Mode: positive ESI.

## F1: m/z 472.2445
++++ over 60%	287.1392 [C16H19N2O3+], 347.1604 [C18H23N2O5+], 472.2448 [precursor]
+++ 25 to 60%	126.0916 [C7H12NO+], 180.1022 [C10H14NO2+], 269.1286 [C16H17N2O2+], 329.1500 [C18H21N2O4+]
++ 5 to 25%	55.0548 [C4H7+], 83.0858 [C6H11+], 166.0865 [C9H12NO2+], 241.1335 [C15H17N2O+], 288.1425, 302.1389 [C17H20NO4+], 330.1339 [C18H20NO5+], 330.1535, 346.1516 [C18H22N2O5+•], 348.1636, 412.2237 [C23H30N3O4+ (C2H4O2 lost)]
C25H34N3O6+; most likely C25H33N3O6 as [M+H]+. No structure assigned. Class: Tetrapyrroles and derivatives. Confidence 0.92. tR 3.6 min.

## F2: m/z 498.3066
++++ over 60%	99.0442 [C5H7O2+], 481.2799 [C26H41O8+ (NH3 lost)]
+++ 25 to 60%	71.0495 [C4H7O+], 427.2483 [C26H35O5+ (H9NO3 lost)], 463.2694 [C26H39O7+ (H2O + NH3 lost)], 482.2830
++ 5 to 25%	59.0496 [C3H7O+], 95.0856 [C7H11+], 107.0857 [C8H11+], 121.1014 [C9H13+], 133.1016 [C10H13+], 139.0757 [C8H11O2+], 159.1171 [C12H15+], 349.1803, 367.1904 [C23H27O4+], 409.2373 [C26H33O4+ (H11NO4 lost)], 445.2590 [C26H37O6+ (2 H2O + NH3 lost)], 464.2719
C26H44NO8+; most likely C26H40O8 as [M+NH4]+. No structure assigned. Confidence 0.86. tR 3.6 min.

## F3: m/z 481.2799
++++ over 60%	99.0442 [C5H7O2+]
+++ 25 to 60%	139.0758 [C8H11O2+]
++ 5 to 25%	71.0495 [C4H7O+], 81.0700 [C6H9+], 107.0857 [C8H11+], 119.0858 [C9H11+], 121.1014 [C9H13+], 133.1015 [C10H13+], 159.1171 [C12H15+], 173.0966 [C12H13O+], 173.1328 [C13H17+], 185.1329 [C14H17+], 225.1279 [C16H17O+], 227.1432 [C16H19O+], 253.1586 [C18H21O+], 427.2487 [C26H35O5+ (3 H2O lost)], 463.2693 [C26H39O7+ (H2O lost)], 481.2800 [precursor]
Ion formula probably C26H41O8+. Confidence 0.84. tR 3.6 min.

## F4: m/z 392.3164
++++ over 60%	357.2791 [C24H37O2+ (H2O + NH3 lost)], 392.3161 [precursor]
+++ 25 to 60%	81.0701 [C6H9+], 95.0857 [C7H11+], 107.0857 [C8H11+], 147.1172 [C11H15+], 149.0237 [C8H5O3+], 149.1328 [C11H17+], 163.1482 [C12H19+], 358.2822
++ 5 to 25%	93.0700 [C7H9+], 99.0442 [C5H7O2+], 109.1014 [C8H13+], 121.1014 [C9H13+], 133.1015 [C10H13+], 135.1172 [C10H15+], 161.1326 [C12H17+], 215.1797 [C16H23+]
Composition C24H42NO3+; not identified further. Class: Steroids and steroid derivatives. Confidence 1.00. tR 3.6 min.

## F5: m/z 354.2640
++++ over 60%	294.2431 [C18H32NO2+ (C2H4O2 lost)]
+++ 25 to 60%	276.2324 [C18H30NO+ (C2H6O3 lost)], 277.2169 [C18H29O2+ (C2H7NO2 lost)], 295.2467, 354.2640 [precursor]
++ 5 to 25%	71.0860 [C5H11+], 81.0700 [C6H9+], 93.0701 [C7H9+], 95.0855 [C7H11+], 107.0857 [C8H11+], 109.1014 [C8H13+], 119.0860 [C9H11+], 121.1013 [C9H13+], 137.0600 [C8H9O2+], 145.1015 [C11H13+], 147.1171 [C11H15+], 149.0603 [C9H9O2+], 159.1173 [C12H15+]
Composition C20H36NO4+; not identified further. Confidence 1.00. tR 3.7 min.

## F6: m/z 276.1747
++++ over 60%	276.1750 [precursor]
++ 5 to 25%	58.0657 [C3H8N+], 81.0701 [C6H9+], 84.0810 [C5H10N+], 93.0701 [C7H9+], 95.0857 [C7H11+], 107.0856 [C8H11+], 121.1014 [C9H13+], 157.0498, 171.1382, 191.0861 [C15H11+ (C5H11N lost)], 205.1016 [C16H13+ (C4H9N lost)], 216.0936 [C17H12+•], 231.1172 [C18H15+ (C2H7N lost)], 232.1205
+ up to 5%	105.0701 [C8H9+], 117.0700 [C9H9+], 119.0858 [C9H11+]
C20H22N+; most likely C20H21N as [M+H]+. No structure assigned. Confidence 0.90. tR 3.8 min.
Candidates for C20H21N [M+H]+, with the chance of each: 0.43 cyclobenzaprine, CN(C)CCC=C1c2ccccc2C=Cc2ccccc21 | 0.06 CN(C)CCC=C1C=c2ccccc2=Cc2ccccc21 | 0.51 other

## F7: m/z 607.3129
++++ over 60%	89.0598, 180.1022 [C10H14NO2+], 301.1547 [C17H21N2O3+]
+++ 25 to 60%	73.0287 [C3H5O2+], 133.0864, 305.1499 [C16H21N2O4+]
++ 5 to 25%	80.0547, 87.0442 [C4H7O2+], 102.0677, 136.1124 [C9H14N+], 177.1122, 287.1395 [C16H19N2O3+], 299.1404 [C17H19N2O3+], 302.1581, 303.1704 [C17H23N2O3+], 345.1453 [C18H21N2O5+], 464.2166, 465.2240
C33H43N4O7+; most likely C33H42N4O7 as [M+H]+. No structure assigned. Class: Tetrapyrroles and derivatives. Confidence 0.90. tR 3.8 min.

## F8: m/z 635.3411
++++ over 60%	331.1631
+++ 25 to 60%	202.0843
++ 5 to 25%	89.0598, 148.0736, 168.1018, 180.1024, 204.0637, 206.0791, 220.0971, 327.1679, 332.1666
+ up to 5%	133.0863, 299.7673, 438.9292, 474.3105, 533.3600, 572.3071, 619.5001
No annotation. tR 3.8 min.

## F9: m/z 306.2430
++++ over 60%	306.2430 [precursor]
+++ 25 to 60%	157.0650 [C11H9O+]
++ 5 to 25%	80.0497 [C5H6N+], 141.0702 [C11H9+], 180.1021 [C10H14NO2+]
+ up to 5%	55.0547, 69.0702 [C5H9+], 81.0701, 83.0857 [C6H11+], 93.0700 [C7H9+], 95.0856, 97.1013, 119.0859, 125.0963, 126.1278, 152.1435 [C10H18N+], 181.1060, 247.1441
Composition C19H32NO2+; not identified further. Confidence 0.98. tR 3.9 min.

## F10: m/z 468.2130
++++ over 60%	468.2129 [precursor]
+++ 25 to 60%	168.1021 [C9H14NO2+], 287.1394 [C16H19N2O3+], 299.1392 [C17H19N2O3+], 343.1292 [C18H19N2O5+], 408.1924 [C23H26N3O4+ (C2H4O2 lost)]
++ 5 to 25%	69.0703 [C5H9+], 91.8912, 93.0699 [C7H9+], 107.0857 [C8H11+], 109.1014 [C8H13+], 126.0917 [C7H12NO+], 145.1015 [C11H13+], 180.1022 [C10H14NO2+], 227.1180 [C14H15N2O+], 271.1076 [C15H15N2O3+], 324.1230 [C19H18NO4+], 409.1949
Ion formula probably C25H30N3O6+. Confidence 0.83. tR 3.9 min.

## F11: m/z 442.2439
++++ over 60%	325.1801 [C21H25O3+]
+++ 25 to 60%	326.1836, 343.1908 [C21H27O4+ (CH9NO4 lost)], 371.1860 [C22H27O5+ (H9NO3 lost)]
++ 5 to 25%	81.0701 [C6H9+], 95.0857 [C7H11+], 107.0494 [C7H7O+], 133.0652 [C9H9O+], 145.0651 [C10H9O+], 147.0808 [C10H11O+], 161.0964 [C11H13O+], 277.1433 [C16H21O4+], 297.1855 [C20H25O2+], 307.1695 [C21H23O2+], 344.1939, 353.1749 [C22H25O4+ (H11NO4 lost)], 372.1888, 389.1962 [C22H29O6+ (2 H2O + NH3 lost)]
C22H36NO8+; most likely C22H32O8 as [M+NH4]+. No structure assigned. Confidence 0.97. tR 3.9 min.

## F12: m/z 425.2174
++++ over 60%	325.1800 [C21H25O3+]
+++ 25 to 60%	107.0493 [C7H7O+], 133.0652 [C9H9O+], 147.0807 [C10H11O+]
++ 5 to 25%	67.0547 [C5H7+], 79.0546 [C6H7+], 81.0701 [C6H9+], 93.0700 [C7H9+], 95.0857 [C7H11+], 107.0857 [C8H11+], 145.0652 [C10H9O+], 161.0960 [C11H13O+], 277.1431 [C16H21O4+], 307.1700 [C21H23O2+], 326.1834, 343.1903 [C21H27O4+ (CH6O4 lost)], 371.1851 [C22H27O5+ (3 H2O lost)], 425.2148 [precursor]
C22H33O8+; most likely C22H32O8 as [M+H]+. No structure assigned. Confidence 0.97. tR 3.9 min.

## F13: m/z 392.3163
++++ over 60%	357.2789 [C24H37O2+ (H2O + NH3 lost)], 374.3055 [C24H40NO2+ (H2O lost)]
+++ 25 to 60%	375.3089, 392.3160 [precursor]
++ 5 to 25%	81.0700 [C6H9+], 95.0856 [C7H11+], 107.0856 [C8H11+], 109.1013 [C8H13+], 121.1014 [C9H13+], 135.1171 [C10H15+], 147.1171 [C11H15+], 149.1326 [C11H17+], 161.1325 [C12H17+], 163.1482 [C12H19+], 175.1484 [C13H19+], 215.1796 [C16H23+], 247.1693 [C16H23O2+], 358.2823
Composition C24H42NO3+; not identified further. Class: Steroids and steroid derivatives. Confidence 1.00. tR 4.0 min.

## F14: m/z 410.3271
++++ over 60%	99.0442 [C5H7O2+], 101.0599 [C5H9O2+], 107.0856 [C8H11+], 197.0814 [C10H13O4+], 392.3165 [C24H42NO3+ (H2O lost)]
+++ 25 to 60%	81.0701 [C6H9+], 85.0650 [C5H9O+], 93.0700 [C7H9+], 95.0493 [C6H7O+], 95.0856 [C7H11+], 123.0806 [C8H11O+], 125.0965 [C8H13O+], 131.0861 [C10H11+], 135.0808 [C9H11O+], 147.1172 [C11H15+], 149.0963 [C10H13O+], 374.3061 [C24H40NO2+ (2 H2O lost)], 394.2955 [C23H40NO4+ (CH4 lost)]
Ion formula probably C24H44NO4+. Confidence 0.70. tR 4.0 min.

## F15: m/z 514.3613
++++ over 60%	59.0496 [C3H7O+], 131.0706 [C6H11O3+]
++ 5 to 25%	103.0755 [C5H11O2+], 117.0912 [C6H13O2+], 132.0740
+ up to 5%	60.0530, 85.0650, 95.0856, 99.0442, 107.0856, 109.1014, 121.1015, 127.1120, 141.0705, 162.1126, 175.1333, 345.1450
C24H52NO10+; most likely C24H48O10 as [M+NH4]+. No structure assigned. Confidence 0.94. tR 4.0 min.
Candidates for C24H48O10 [M+NH4]+, with the chance of each: 0.16 CC(O)COC(C)COC(C)COC(C)COC(C)COC(C)COC(C)COC(C)C(=O)O (in silico) | 0.08 CC(O)COC(C)COC(C)COC(C)C(=O)OC(C)COC(C)COC(C)COC(C)CO | 0.04 CC(O)COC(C)COC(C)COC(C)COC(C)COC(C)COC(C)COCCC(=O)O | 0.72 other

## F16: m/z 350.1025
++++ over 60%	95.0856, 123.0807, 151.0755, 200.0347 [C11H6NO3+]
+++ 25 to 60%	105.0701 [C8H9+], 133.0652 [C9H9O+], 191.1070, 350.1021 [precursor]
++ 5 to 25%	67.0546 [C5H7+], 79.0545 [C6H7+], 81.0701 [C6H9+], 95.0491 [C6H7O+], 177.0913, 205.1228, 276.1024 [C18H14NO2+ (C2H2O3 lost)], 287.1169, 304.0971 [C19H14NO3+ (CH2O2 lost)], 333.2046
Level 4: C20H15NO5 | [M+H]+. tR 4.0 min.

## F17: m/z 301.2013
++++ over 60%	81.0701 [C6H9+], 95.0856 [C7H11+], 109.1014 [C8H13+], 201.1641 [C15H21+], 219.1744 [C15H23O+ (CH6O4 lost)], 237.1850 [C15H25O2+ (CH2O2 + H2O lost)]
+++ 25 to 60%	67.0546 [C5H7+], 119.0860 [C9H11+], 121.1014 [C9H13+], 123.1171 [C9H15+], 135.1172 [C10H15+], 137.0967 [C9H13O+], 139.0760, 225.1492, 265.1797 [C16H25O3+ (2 H2O lost)]
++ 5 to 25%	93.0702 [C7H9+], 123.0807 [C8H11O+], 145.1017 [C11H13+]
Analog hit: a known compound | O=C(O)CCCCCCCCCCC(=O)CCCCC(=O)O | [M+H]+ | delta -14.0157 | -CH2. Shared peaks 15, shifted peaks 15. Ion C16H29O5+, neutral C16H28O5. The link is tentative. tR 4.1 min.

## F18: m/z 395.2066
++++ over 60%	341.1748 [C21H25O4+ (3 H2O lost)]
+++ 25 to 60%	133.0650 [C9H9O+], 147.0807 [C10H11O+], 295.1691 [C20H23O2+], 313.1802 [C20H25O3+ (CH6O4 lost)], 323.1642 [C21H23O3+ (H8O4 lost)]
++ 5 to 25%	67.0546 [C5H7+], 93.0700 [C7H9+], 95.0857 [C7H11+], 107.0493 [C7H7O+], 121.1014 [C9H13+], 131.0858 [C10H11+], 133.1015 [C10H13+], 151.0393 [C8H7O3+], 159.0805 [C11H11O+], 185.0968 [C13H13O+], 342.1787, 395.2041 [precursor]
C21H31O7+; most likely C21H30O7 as [M+H]+. No structure assigned. Confidence 0.97. tR 4.1 min.

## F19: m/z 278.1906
++++ over 60%	141.0703 [C11H9+]
++ 5 to 25%	93.0700 [C7H9+], 142.0736
[M+H]+ of *NCc1cccc2ccccc12 with * = one 9:3 alkyl chain, C20H23N; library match, given at the level the spectrum supports. Double-bond position and branching are not determined. tR 4.1 min.

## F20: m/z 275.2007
++++ over 60%	171.1382 [C10H19O2+], 275.2004 [precursor]
+++ 25 to 60%	81.0701 [C6H9+], 83.0857 [C6H11+], 91.0543 [C7H7+], 95.0856 [C7H11+], 105.0701 [C8H9+], 109.1014 [C8H13+], 113.0598 [C6H9O2+], 119.0859 [C9H11+], 121.1015 [C9H13+], 133.1015 [C10H13+], 147.1170 [C11H15+], 259.1726
++ 5 to 25%	93.0699 [C7H9+], 123.1171 [C9H15+], 157.0495, 163.1482 [C12H19+]
Composition C18H27O2+; not identified further. Confidence 1.00. tR 4.2 min.

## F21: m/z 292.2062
++++ over 60%	141.0702 [C11H9+ (piece *Cc1cccc2ccccc12)]
++ 5 to 25%	93.0700 [C7H9+], 142.0735, 292.2061 [precursor]
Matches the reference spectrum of Terbinafine. Formula C21H25N, ion [M+H]+, structure CN(CC=CC#CC(C)(C)C)Cc1cccc2ccccc12. tR 4.2 min.

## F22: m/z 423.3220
++++ over 60%	114.0916 [C6H12NO+], 131.1182 [C6H15N2O+], 257.1901, 405.3114 [C24H41N2O3+ (H2O lost)]
+++ 25 to 60%	81.0701 [C6H9+], 95.0855 [C7H11+], 115.0868 [C5H11N2O+], 157.0972 [C7H13N2O2+], 353.2476
++ 5 to 25%	67.0546 [C5H7+], 72.0811 [C4H10N+], 130.0654 [C9H8N+], 131.0859 [C10H11+], 145.1015 [C11H13+], 229.1952 [C17H25+], 371.2581, 387.3001 [C24H39N2O2+ (2 H2O lost)], 406.3145
C24H43N2O4+; most likely C24H42N2O4 as [M+H]+. No structure assigned. Confidence 0.87. tR 4.2 min.

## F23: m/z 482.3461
++++ over 60%	411.2889 [C27H39O3+ (H9NO3 lost)]
+++ 25 to 60%	95.0856 [C7H11+], 145.1015 [C11H13+], 251.1795 [C19H23+], 329.2108, 359.1614, 365.2849 [C26H37O+], 412.2932, 429.3008 [C27H41O4+ (2 H2O + NH3 lost)], 447.3115 [C27H43O5+ (H2O + NH3 lost)]
++ 5 to 25%	81.0701 [C6H9+], 91.8909, 93.0700 [C7H9+], 109.1015 [C8H13+], 143.0857 [C11H11+], 159.1171 [C12H15+], 161.1325 [C12H17+], 225.1633 [C17H21+]
C27H48NO6+; most likely C27H44O6 as [M+NH4]+. No structure assigned. Class: Steroids and steroid derivatives. Confidence 0.93. tR 4.3 min.

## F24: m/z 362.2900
++++ over 60%	71.0495 [C4H7O+], 91.0543 [C7H7+], 227.1643
+++ 25 to 60%	58.0656, 67.0546 [C5H7+], 81.0701 [C6H9+], 95.0856 [C7H11+], 155.1069 [C9H15O2+], 155.1433 [C10H19O+], 173.1175 [C9H17O3+], 270.2430 [C16H32NO2+ (C3H8O3 lost)], 277.2163 [C18H29O2+ (CH11NO3 lost)]
++ 5 to 25%	109.1014 [C8H13+], 125.0964 [C8H13O+], 135.1173 [C10H15+], 189.1126 [C9H17O4+], 195.1384 [C12H19O2+], 295.0895
Composition C19H40NO5+; not identified further. Confidence 0.97. tR 4.3 min.

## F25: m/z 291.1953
++++ over 60%	141.0701 [C11H9+]
++ 5 to 25%	81.0701 [C6H9+], 83.0494 [C5H7O+], 91.0543 [C7H7+], 93.0699 [C7H9+], 95.0857 [C7H11+], 105.0702 [C8H9+], 107.0858 [C8H11+], 109.1014 [C8H13+], 119.0857 [C9H11+], 121.1015 [C9H13+], 131.0856 [C10H11+], 145.1017 [C11H13+], 147.0809 [C10H11O+], 164.0708, 273.1849 [C18H25O2+ (H2O lost)], 275.2003, 291.1952 [precursor]
Composition C18H27O3+; not identified further. Confidence 1.00. tR 4.3 min.

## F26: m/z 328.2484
++++ over 60%	275.2008 [C18H27O2+ (2 H2O + NH3 lost)]
+++ 25 to 60%	93.0700 [C7H9+], 185.1329, 221.1538
++ 5 to 25%	81.0701 [C6H9+], 95.0856 [C7H11+], 105.0701 [C8H9+], 107.0857 [C8H11+], 119.0858 [C9H11+], 121.1014 [C9H13+], 133.1015 [C10H13+], 145.1014 [C11H13+], 147.1170 [C11H15+], 159.1170 [C12H15+], 203.1433, 219.1747 [C15H23O+], 257.1902 [C18H25O+ (H9NO3 lost)], 276.2038
C18H34NO4+; most likely C18H30O4 as [M+NH4]+. No structure assigned. Confidence 0.97. tR 4.4 min.

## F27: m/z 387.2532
++++ over 60%	369.2427 [C24H33O3+ (H2O lost)]
+++ 25 to 60%	311.2008 [C21H27O2+ (C3H8O2 lost)], 370.2460, 387.2532 [precursor]
++ 5 to 25%	83.0494 [C5H7O+], 95.0856 [C7H11+], 97.0649 [C6H9O+], 155.0858 [C12H11+], 169.1013 [C13H13+], 173.0964 [C12H13O+], 183.1173 [C14H15+], 197.1330 [C15H17+], 209.1328 [C16H17+], 210.1411, 293.1899 [C21H25O+ (C3H10O3 lost)], 312.2044, 333.2216 [C24H29O+ (3 H2O lost)], 351.2323 [C24H31O2+ (2 H2O lost)]
Composition C24H35O4+; not identified further. Class: Steroids and steroid derivatives. Confidence 1.00. tR 4.4 min.
Candidates, with the chance of each: 0.30 12alpha-hydroxy-3-oxochola-4,6-dien-24-oate, CC(CCC(=O)O)C1CCC2C3C=CC4=CC(=O)CCC4(C)C3CC(O)C12C as [M+H]+ | 0.05 7alpha,12alpha-dihydroxy-3-oxochol-4-en-24-oate, CC(CCC(=O)O)C1CCC2C3C(O)CC4=CC(=O)CCC4(C)C3CC(O)C12C as [M+H-H2O]+ | 0.65 other

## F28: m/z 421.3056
++++ over 60%	114.0916 [C6H12NO+], 403.2958 [C24H39N2O3+ (H2O lost)]
+++ 25 to 60%	81.0701 [C6H9+], 95.0855 [C7H11+], 131.1183 [C6H15N2O+], 404.2995
++ 5 to 25%	67.0546 [C5H7+], 72.0811 [C4H10N+], 93.0700 [C7H9+], 109.1014 [C8H13+], 147.0808 [C10H11O+], 147.1172 [C11H15+], 175.0755 [C11H11O2+], 175.1121 [C12H15O+], 189.1279 [C13H17O+], 245.1906 [C17H25O+], 255.1748, 273.1855 [C18H25O2+]
C24H41N2O4+; most likely C24H40N2O4 as [M+H]+. No structure assigned. Confidence 0.81. tR 4.5 min.

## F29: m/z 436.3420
++++ over 60%	95.0855 [C7H11+], 107.0857 [C8H11+], 109.1012 [C8H13+], 133.1014 [C10H13+], 361.2747 [C23H37O3+ (C3H9NO lost)], 373.2743 [C24H37O3+ (C2H9NO lost)]
+++ 25 to 60%	69.0702 [C5H9+], 81.0701 [C6H9+], 83.0493 [C5H7O+], 93.0698 [C7H9+], 99.0806 [C6H11O+], 105.0701 [C8H9+], 147.1176 [C11H15+], 159.1171 [C12H15+], 161.1324 [C12H17+], 355.2636 [C24H35O2+ (C2H11NO2 lost)], 399.3264, 401.3052 [C26H41O3+ (H2O + NH3 lost)]
Ion formula probably C26H46NO4+. Confidence 0.86. tR 4.5 min.

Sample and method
Organism or sample type: Homo sapiens
MS platform: Q Exactive
Study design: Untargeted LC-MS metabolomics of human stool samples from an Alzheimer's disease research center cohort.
Material: stool
Study: U19 Stanford ADRC Samples
Repository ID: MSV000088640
